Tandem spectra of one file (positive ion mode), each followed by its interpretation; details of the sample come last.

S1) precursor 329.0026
tall at m/z 329.0028 [C13H10N2NaO3S2+ (precursor)].
short at m/z 285.0135 [C12H10N2NaOS2+],86.0970,98.9849,192.0275,72.0816,130.9518,156.9886 [C5H5N2S2+],101.9901.
-> C13H10N2NaO3S2+; most likely C13H10N2O3S2 as [M+Na]+. No structure assigned. Likely class: Carboxylic acids and derivatives. Another ion of the same compound would help confirm this. Confidence 0.93. RT 3.0 min.

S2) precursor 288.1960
tall at m/z 270.1856 [C18H24NO+],288.1962 [C18H26NO2+ (precursor)].
medium at m/z 247.0479.
short at m/z 159.0678 [C10H9NO+•],172.0759 [C11H10NO+].
-> Ion formula C18H26NO2+; adduct and structure open. Likely class: Quinolines and derivatives. Confidence 1.00. RT 2.7 min.

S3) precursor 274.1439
tall at m/z 274.1442 [C16H20NO3+ (precursor)].
medium at m/z 159.0682 [C10H9NO+•],201.0787 [C12H11NO2+•],176.0709 [C10H10NO2+].
short at m/z 186.0553 [C11H8NO2+],228.1388 [C15H18NO+],214.0868 [C13H12NO2+],158.0604 [C10H8NO+],71.0865 [C5H11+],215.0949 [C13H13NO2+•],256.1345 [C16H18NO2+],160.0759 [C10H10NO+],228.1022 [C14H14NO2+],256.1702,232.9279,250.9380,239.1295.
-> C16H20NO3+; most likely C16H19NO3 as [M+H]+. No structure assigned. Confidence 0.98. RT 2.7 min.
Chance of each structure for C16H19NO3 [M+H]+: CCCCCC(=O)Cc1cc(=O)c2ccccc2n1O (in silico): 0.10; something else: 0.90

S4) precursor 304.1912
tall at m/z 113.0601 [C6H9O2+],286.1802 [C18H24NO2+],304.1908 [C18H26NO3+ (precursor)].
short at m/z 159.0676,69.0344 [C4H5O+],162.0548 [C9H8NO2+],172.0757 [C11H10NO+],174.0550 [C10H8NO2+],69.0707,55.0550,202.0864,175.0627,132.0443,184.0758,268.1689,146.0601.
-> Ion formula C18H26NO3+; adduct and structure open. Confidence 0.97. RT 2.8 min.

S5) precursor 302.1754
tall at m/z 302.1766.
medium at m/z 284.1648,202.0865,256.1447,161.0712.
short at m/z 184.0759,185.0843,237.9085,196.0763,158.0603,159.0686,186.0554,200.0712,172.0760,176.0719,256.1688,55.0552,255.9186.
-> Unassigned. RT 2.8 min.

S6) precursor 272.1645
tall at m/z 272.1645 [C17H22NO2+ (precursor)].
medium at m/z 172.0757 [C11H10NO+],159.0680 [C10H9NO+•].
short at m/z 160.0759 [C10H10NO+],254.1542 [C17H20NO+],216.1018 [C13H14NO2+],186.0911 [C12H12NO+],184.0758 [C12H10NO+],69.0708 [C5H9+],95.0860 [C7H11+],202.0861 [C12H12NO2+],198.0916 [C13H12NO+],162.0557 [C9H8NO2+],175.0628,174.0555 [C10H8NO2+],55.0553,132.0444 [C8H6NO+],188.0708 [C11H10NO2+].
-> Ion formula C17H22NO2+; adduct and structure open. Likely class: Quinolines and derivatives. Confidence 1.00. RT 3.2 min.

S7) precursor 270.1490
tall at m/z 184.0758 [C12H10NO+],185.0836 [C12H11NO+•].
medium at m/z 270.1490 [C17H20NO2+ (precursor)].
short at m/z 217.0736,198.0913 [C13H12NO+],186.0550 [C11H8NO2+],159.0679,200.0707,199.0991,176.0703,162.0549.
-> Ion C17H20NO2+; neutral C17H19NO2, RDBE 9; structure open. RT 3.1 min.

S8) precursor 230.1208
tall at m/z 230.1205 [C11H20NO2S+ (precursor)].
medium at m/z 184.1152 [C10H18NS+],72.0816 [C4H10N+],126.1279 [C8H16N+],58.9959 [C2H3S+],86.9906 [C3H3OS+],105.0008 [C3H5O2S+].
short at m/z 184.1329 [C10H18NO2+],57.0708 [C4H9+],118.0863 [C5H12NO2+],85.0652 [C5H9O+],67.0549 [C5H7+],70.0660 [C4H8N+],144.1389 [C8H18NO+],165.9625,86.0968 [C5H12N+],86.0064 [C3H4NS+],109.1017 [C8H13+].
-> Ion formula C11H20NO2S+; adduct and structure open. Likely class: Carboxylic acids and derivatives. Confidence 0.99. RT 2.9 min.
Chance of each structure: CCCCCCCC1=NC(C(=O)O)CS1 as [M+H]+ (in silico): 0.14; 2-(octanoylamino)-3-sulfanylpropanoic acid, CCCCCCCC(=O)NC(CS)C(=O)O as [M+H-H2O]+ (in silico): 0.03; something else: 0.83

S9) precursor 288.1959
tall at m/z 270.1852 [C18H24NO+],288.1955 [C18H26NO2+ (precursor)].
medium at m/z 159.0679 [C10H9NO+•].
short at m/z 172.0757 [C11H10NO+],160.0759.
-> Ion formula C18H26NO2+; adduct and structure open. Likely class: Quinolines and derivatives. Confidence 1.00. RT 3.1 min.

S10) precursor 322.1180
tall at m/z 203.0817 [C11H11N2O2+],322.1188 [C18H16N3O3+ (precursor)],120.0448 [C7H6NO+].
medium at m/z 161.0713 [C9H9N2O+],304.1084 [C18H14N3O2+].
short at m/z 177.0664 [C9H9N2O2+],159.0556 [C9H7N2O+],215.0818 [C12H11N2O2+],162.0551 [C9H8NO2+],185.0712 [C11H9N2O+],205.0606 [C10H9N2O3+],133.0764,108.0447.
-> C18H16N3O3+; most likely C18H15N3O3 as [M+H]+. No structure assigned. Confidence 0.98. RT 2.8 min.

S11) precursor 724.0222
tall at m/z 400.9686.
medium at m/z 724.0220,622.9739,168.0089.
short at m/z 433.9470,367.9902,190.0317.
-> Unassigned. RT 3.0 min.

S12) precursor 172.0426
tall at m/z 172.0427 [C7H10NO2S+ (precursor)].
medium at m/z 94.0657 [C6H8N+],144.0479 [C6H10NOS+].
short at m/z 148.9771,95.0736,127.0455,130.9666,100.0222 [C4H6NS+],98.0603 [C5H8NO+],89.9404,107.9507,126.0374 [C6H8NS+],102.0553 [C4H8NO2+],71.0499 [C4H7O+],126.0916,125.9610,115.0213 [C5H7OS+],71.9300.
-> Ion formula C7H10NO2S+; adduct and structure open. Confidence 0.97. RT 3.2 min.

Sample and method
Source: Pseudomonas aeruginosa
Mass spectrometer: Q Exactive Focus
Preparation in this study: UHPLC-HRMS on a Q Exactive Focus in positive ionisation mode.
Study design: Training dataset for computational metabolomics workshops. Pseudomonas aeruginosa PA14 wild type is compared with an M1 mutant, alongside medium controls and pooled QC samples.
Strain: PA14
Genotype: M1 mutant
Method: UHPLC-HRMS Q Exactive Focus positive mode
Study: PA M1 PA14 dataset workshop material
Tags: workshop, pseudomonas aeruginosa
Repository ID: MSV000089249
